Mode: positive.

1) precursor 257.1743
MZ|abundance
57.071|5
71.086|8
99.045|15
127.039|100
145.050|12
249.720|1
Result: Likely formula C14H24O4 ([M+H]+, ion C14H25O4+). (p = 0.95). tR 862 s.
Peak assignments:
  145.050 C6H9O4+
  127.039 C6H7O3+
  99.045 C5H7O2+
  71.086 C5H11+
  57.071 C4H9+

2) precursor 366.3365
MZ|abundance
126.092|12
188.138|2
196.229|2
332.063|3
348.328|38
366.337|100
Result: Ion formula C23H44NO2+; adduct and structure open. (p = 0.99). tR 872 s.
Peak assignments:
  366.337 precursor
  348.328 C23H42NO+ (loss of H2O)
  126.092 C7H12NO+

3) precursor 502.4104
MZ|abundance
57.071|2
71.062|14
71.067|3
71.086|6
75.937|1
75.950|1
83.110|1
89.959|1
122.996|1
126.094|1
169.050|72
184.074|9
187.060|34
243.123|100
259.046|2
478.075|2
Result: Likely formula C28H52O6 ([M+NH4]+, ion C28H56NO6+). Class: Fatty Acyls. (p = 0.93). tR 901 s.
Peak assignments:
  243.123 C12H19O5+
  187.060 C8H11O5+
  169.050 C8H9O4+
  71.086 C5H11+

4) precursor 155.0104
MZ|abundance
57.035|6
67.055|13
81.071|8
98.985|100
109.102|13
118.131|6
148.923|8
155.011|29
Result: Ion formula C3H8O5P+; adduct and structure open. May be an in-source fragment. (p = 0.96). tR 886 s.
Peak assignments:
  155.011 precursor
  98.985 H4O4P+ (loss of C3H4O)
  57.035 C3H5O+ (loss of H3PO4)

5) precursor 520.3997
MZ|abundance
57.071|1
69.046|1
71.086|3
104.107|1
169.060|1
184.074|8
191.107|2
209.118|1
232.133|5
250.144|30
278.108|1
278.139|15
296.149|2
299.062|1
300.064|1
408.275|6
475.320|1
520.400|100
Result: Formula only (level 4): ion C31H54NO5+; adduct uncertain. tR 882 s.
Peak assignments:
  520.400 precursor
  408.275 C23H38NO5+
  296.149 C15H22NO5+
  278.139 C15H20NO4+
  250.144 C14H20NO3+
  232.133 C14H18NO2+
  191.107 C12H15O2+
  71.086 C5H11+
  57.071 C4H9+

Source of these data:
MS platform: Q Exactive
Material: lipid standard mix
Run type: standard
Title: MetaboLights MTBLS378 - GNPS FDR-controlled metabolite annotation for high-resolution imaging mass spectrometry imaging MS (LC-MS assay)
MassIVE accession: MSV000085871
